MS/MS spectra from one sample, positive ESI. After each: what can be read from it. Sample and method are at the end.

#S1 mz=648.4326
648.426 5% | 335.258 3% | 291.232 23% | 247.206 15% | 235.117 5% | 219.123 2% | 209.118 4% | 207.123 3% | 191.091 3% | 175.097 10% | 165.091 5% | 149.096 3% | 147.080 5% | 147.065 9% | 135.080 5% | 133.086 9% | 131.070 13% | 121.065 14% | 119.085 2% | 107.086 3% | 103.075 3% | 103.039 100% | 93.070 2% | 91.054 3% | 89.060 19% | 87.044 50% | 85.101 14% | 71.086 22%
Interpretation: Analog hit: Nonoxynol-9 | CCCCCCCCCc1ccc(OCCOCCOCCOCCOCCOCCOCCOCCOCCO)cc1 | [M+NH4]+ | delta +13.9793 | +O -H2. That gives C33H58O11 ([M+NH4]+). Reads as CH2 oxidized to a carbonyl. The scaffold is a hypothesis. Elutes at 393 s.
Fragment ions: m/z 648.426 precursor; m/z 335.258 C21H35O3+; m/z 291.232 C19H31O2+; m/z 247.206 C17H27O+; m/z 235.117 C10H19O6+; m/z 209.118 C12H17O3+; m/z 191.091 C8H15O5+; m/z 175.097 C8H15O4+; m/z 165.091 C10H13O2+; m/z 149.096 C10H13O+; m/z 147.080 C10H11O+; m/z 147.065 C6H11O4+; m/z 135.080 C9H11O+; m/z 133.086 C6H13O3+; m/z 131.070 C6H11O3+; m/z 121.065 C8H9O+; m/z 119.085 C9H11+; m/z 103.039 C4H7O3+; m/z 93.070 C7H9+; m/z 91.054 C7H7+; m/z 89.060 C4H9O2+; m/z 87.044 C4H7O2+; m/z 85.101 C6H13+; m/z 71.086 C5H11+

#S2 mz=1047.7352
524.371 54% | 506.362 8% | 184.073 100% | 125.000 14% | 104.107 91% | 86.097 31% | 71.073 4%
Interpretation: Ion formula C52H109N2O14P2+; adduct and structure open. Class: Glycerophospholipids. Estimated probability 0.99. Elutes at 400 s.
Fragment ions: m/z 184.073 C5H15NO4P+; m/z 125.000 C2H6O4P+; m/z 104.107 C5H14NO+; m/z 86.097 C5H12N+

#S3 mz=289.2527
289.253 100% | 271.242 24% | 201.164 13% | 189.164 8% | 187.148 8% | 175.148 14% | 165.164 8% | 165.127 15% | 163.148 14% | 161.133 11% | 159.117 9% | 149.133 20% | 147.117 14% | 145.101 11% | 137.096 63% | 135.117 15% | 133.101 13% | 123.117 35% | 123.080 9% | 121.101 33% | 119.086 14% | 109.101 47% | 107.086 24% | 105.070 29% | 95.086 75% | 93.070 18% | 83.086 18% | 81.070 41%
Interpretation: Ion formula C20H33O+; adduct and structure open. Estimated probability 1.00. Elutes at 406 s.
Fragment ions: m/z 289.253 precursor; m/z 271.242 C20H31+; m/z 201.164 C15H21+; m/z 189.164 C14H21+; m/z 187.148 C14H19+; m/z 175.148 C13H19+; m/z 165.164 C12H21+; m/z 165.127 C11H17O+; m/z 163.148 C12H19+; m/z 161.133 C12H17+; m/z 159.117 C12H15+; m/z 149.133 C11H17+; m/z 147.117 C11H15+; m/z 145.101 C11H13+; m/z 137.096 C9H13O+; m/z 135.117 C10H15+; m/z 133.101 C10H13+; m/z 123.117 C9H15+; m/z 123.080 C8H11O+; m/z 121.101 C9H13+; m/z 119.086 C9H11+; m/z 109.101 C8H13+; m/z 107.086 C8H11+; m/z 105.070 C8H9+; m/z 95.086 C7H11+; m/z 93.070 C7H9+; m/z 83.086 C6H11+; m/z 81.070 C6H9+

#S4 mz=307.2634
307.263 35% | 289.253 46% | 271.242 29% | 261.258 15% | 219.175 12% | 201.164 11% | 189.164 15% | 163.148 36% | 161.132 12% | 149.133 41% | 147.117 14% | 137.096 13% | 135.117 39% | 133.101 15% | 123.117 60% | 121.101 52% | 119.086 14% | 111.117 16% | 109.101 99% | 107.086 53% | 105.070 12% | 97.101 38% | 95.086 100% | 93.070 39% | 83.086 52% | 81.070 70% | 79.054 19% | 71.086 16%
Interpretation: Ion formula C20H35O2+; adduct and structure open. Estimated probability 1.00. Elutes at 406 s.
Fragment ions: m/z 307.263 precursor; m/z 289.253 C20H33O+; m/z 271.242 C20H31+; m/z 261.258 C19H33+; m/z 219.175 C15H23O+; m/z 189.164 C14H21+; m/z 163.148 C12H19+; m/z 161.132 C12H17+; m/z 149.133 C11H17+; m/z 147.117 C11H15+; m/z 137.096 C9H13O+; m/z 135.117 C10H15+; m/z 133.101 C10H13+; m/z 123.117 C9H15+; m/z 121.101 C9H13+; m/z 119.086 C9H11+; m/z 111.117 C8H15+; m/z 109.101 C8H13+; m/z 107.086 C8H11+; m/z 105.070 C8H9+; m/z 97.101 C7H13+; m/z 95.086 C7H11+; m/z 93.070 C7H9+; m/z 83.086 C6H11+; m/z 81.070 C6H9+; m/z 79.054 C6H7+; m/z 71.086 C5H11+

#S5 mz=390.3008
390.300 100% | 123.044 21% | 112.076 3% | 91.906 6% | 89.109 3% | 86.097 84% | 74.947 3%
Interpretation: Ion formula C24H40NO3+; adduct and structure open. Estimated probability 0.91. Elutes at 391 s.
Fragment ions: m/z 390.300 precursor; m/z 123.044 C7H7O2+; m/z 86.097 C5H12N+

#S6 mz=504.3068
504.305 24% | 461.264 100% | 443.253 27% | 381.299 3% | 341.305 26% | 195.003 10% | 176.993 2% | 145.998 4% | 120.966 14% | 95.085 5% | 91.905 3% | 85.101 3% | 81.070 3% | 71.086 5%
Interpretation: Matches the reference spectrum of LPE 18:0: C23H48NO7P, ion [M+Na]+. Branching and the place of the chain on the backbone are not determined. Elutes at 392 s.
Fragment ions: m/z 504.305 precursor; m/z 461.264 C21H43NaO7P+; m/z 443.253 C21H41NaO6P+; m/z 381.299 C21H42NaO4+; m/z 341.305 C21H41O3+; m/z 195.003 C3H9NaO6P+; m/z 176.993 C3H7NaO5P+; m/z 145.998 C2H6NNaO3P+

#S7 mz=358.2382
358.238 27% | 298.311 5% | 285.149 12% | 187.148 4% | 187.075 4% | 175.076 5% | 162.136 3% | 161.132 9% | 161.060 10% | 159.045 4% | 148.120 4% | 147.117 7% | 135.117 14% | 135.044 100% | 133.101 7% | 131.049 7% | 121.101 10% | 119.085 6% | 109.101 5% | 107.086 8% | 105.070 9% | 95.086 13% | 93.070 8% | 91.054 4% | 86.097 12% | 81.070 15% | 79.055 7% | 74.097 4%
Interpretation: Ion formula C22H32NO3+; adduct and structure open. Class: Benzodioxoles. Estimated probability 1.00. Elutes at 395 s.
Fragment ions: m/z 358.238 precursor; m/z 285.149 C18H21O3+; m/z 175.076 C11H11O2+; m/z 161.132 C12H17+; m/z 161.060 C10H9O2+; m/z 147.117 C11H15+; m/z 135.117 C10H15+; m/z 135.044 C8H7O2+; m/z 133.101 C10H13+; m/z 131.049 C9H7O+; m/z 121.101 C9H13+; m/z 119.085 C9H11+; m/z 109.101 C8H13+; m/z 107.086 C8H11+; m/z 105.070 C8H9+; m/z 95.086 C7H11+; m/z 93.070 C7H9+; m/z 91.054 C7H7+; m/z 86.097 C5H12N+; m/z 81.070 C6H9+; m/z 79.055 C6H7+; m/z 74.097 C4H12N+

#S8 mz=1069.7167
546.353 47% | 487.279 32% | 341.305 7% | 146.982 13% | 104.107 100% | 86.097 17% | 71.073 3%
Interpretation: Ion formula C52H108N2NaO14P2+; adduct and structure open. Estimated probability 0.99. Elutes at 400 s.
Fragment ions: m/z 146.982 C2H5NaO4P+; m/z 104.107 C5H14NO+; m/z 86.097 C5H12N+

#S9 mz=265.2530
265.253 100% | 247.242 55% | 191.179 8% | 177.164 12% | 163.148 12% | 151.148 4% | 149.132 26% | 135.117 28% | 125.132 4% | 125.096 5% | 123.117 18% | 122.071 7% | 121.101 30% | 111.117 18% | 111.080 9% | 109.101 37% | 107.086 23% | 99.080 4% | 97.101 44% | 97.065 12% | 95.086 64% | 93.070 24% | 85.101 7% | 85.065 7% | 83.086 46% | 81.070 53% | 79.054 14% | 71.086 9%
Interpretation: Ion formula C18H33O+; adduct and structure open. Estimated probability 1.00. Elutes at 394 s.
Fragment ions: m/z 265.253 precursor; m/z 247.242 C18H31+; m/z 191.179 C14H23+; m/z 177.164 C13H21+; m/z 163.148 C12H19+; m/z 151.148 C11H19+; m/z 149.132 C11H17+; m/z 135.117 C10H15+; m/z 125.132 C9H17+; m/z 125.096 C8H13O+; m/z 123.117 C9H15+; m/z 121.101 C9H13+; m/z 111.117 C8H15+; m/z 111.080 C7H11O+; m/z 109.101 C8H13+; m/z 107.086 C8H11+; m/z 99.080 C6H11O+; m/z 97.101 C7H13+; m/z 97.065 C6H9O+; m/z 95.086 C7H11+; m/z 93.070 C7H9+; m/z 85.101 C6H13+; m/z 85.065 C5H9O+; m/z 83.086 C6H11+; m/z 81.070 C6H9+; m/z 79.054 C6H7+; m/z 71.086 C5H11+

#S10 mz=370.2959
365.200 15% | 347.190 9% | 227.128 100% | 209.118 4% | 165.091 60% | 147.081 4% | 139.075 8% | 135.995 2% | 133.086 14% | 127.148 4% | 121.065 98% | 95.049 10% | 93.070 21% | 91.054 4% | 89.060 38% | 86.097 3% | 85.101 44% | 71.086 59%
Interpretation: Ion C21H40NO4+, likely [M+NH4]+ of C21H36O4; structure open. Class: Phenol ethers. Estimated probability 0.97. Elutes at 398 s.
Structure candidates for C21H36O4 [M+NH4]+, most likely first: CCCCCCC(C)(C)c1ccc(OCCOCCOCCO)cc1 0.29; something else 0.71
Fragment ions: m/z 227.128 C12H19O4+; m/z 165.091 C10H13O2+; m/z 147.081 C10H11O+; m/z 139.075 C8H11O2+; m/z 121.065 C8H9O+; m/z 95.049 C6H7O+; m/z 93.070 C7H9+; m/z 91.054 C7H7+; m/z 85.101 C6H13+; m/z 71.086 C5H11+

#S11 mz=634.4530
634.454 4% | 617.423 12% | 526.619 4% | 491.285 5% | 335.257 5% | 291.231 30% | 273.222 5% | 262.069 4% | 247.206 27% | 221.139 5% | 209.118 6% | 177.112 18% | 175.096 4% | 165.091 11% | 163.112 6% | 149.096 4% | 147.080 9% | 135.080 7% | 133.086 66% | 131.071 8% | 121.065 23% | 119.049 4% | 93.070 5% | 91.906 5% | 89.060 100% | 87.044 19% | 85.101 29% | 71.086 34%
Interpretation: [M+NH4]+ of Nonoxynol-9 (C33H60O10); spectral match. CCCCCCCCCc1ccc(OCCOCCOCCOCCOCCOCCOCCOCCOCCO)cc1. Compound class: Benzenoids / Phenol ethers. Elutes at 397 s.
Fragment ions: m/z 634.454 precursor; m/z 491.285 C24H43O10+ (piece *c1ccc(OCCOCCOCCOCCOCCOCCOCCOCCOCCO)cc1); m/z 335.257 C21H35O3+ (piece *CCOCCOCCOc1ccc(CCCCCCCCC)cc1); m/z 291.231 C19H31O2+ (piece *CCOCCOc1ccc(CCCCCCCCC)cc1); m/z 273.222 C19H29O+; m/z 247.206 C17H27O+ (piece *CCOc1ccc(CCCCCCCCC)cc1); m/z 221.139 C10H21O5+ (piece *CCOCCOCCOCCOCCO); m/z 209.118 C12H17O3+; m/z 177.112 C8H17O4+ (piece *CCOCCOCCOCCO); m/z 175.096 C8H15O4+; m/z 165.091 C10H13O2+; m/z 163.112 C11H15O+; m/z 149.096 C10H13O+; m/z 147.080 C10H11O+; m/z 135.080 C9H11O+; m/z 133.086 C6H13O3+ (piece *CCOCCOCCO); m/z 131.071 C6H11O3+; m/z 121.065 C8H9O+; m/z 119.049 C8H7O+; m/z 93.070 C7H9+; m/z 89.060 C4H9O2+ (piece *CCOCCO); m/z 87.044 C4H7O2+; m/z 85.101 C6H13+ (piece *CCCCCC); m/z 71.086 C5H11+ (piece *CCCCC)

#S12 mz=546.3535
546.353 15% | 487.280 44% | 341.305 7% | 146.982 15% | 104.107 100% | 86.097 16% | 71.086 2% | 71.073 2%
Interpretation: C26H54NO7P, seen as [M+Na]+: LPC 18:0. May be an in-source fragment of S8. Elutes at 398 s.
Fragment ions: m/z 546.353 precursor; m/z 487.280 C23H45NaO7P+; m/z 341.305 C21H41O3+; m/z 146.982 C2H5NaO4P+; m/z 104.107 C5H14NO+; m/z 86.097 C5H12N+

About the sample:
The study covers: Homo sapiens, Solanum lycopersicum
Instrument: Q Exactive
Method: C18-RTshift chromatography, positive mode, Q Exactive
Extract: 70/30 methanol/water, SPE
Material: mixture of extracts
Group: mixture percent fecal 1_fecal 2_tomato_serum: 0_25_0_75
Dataset: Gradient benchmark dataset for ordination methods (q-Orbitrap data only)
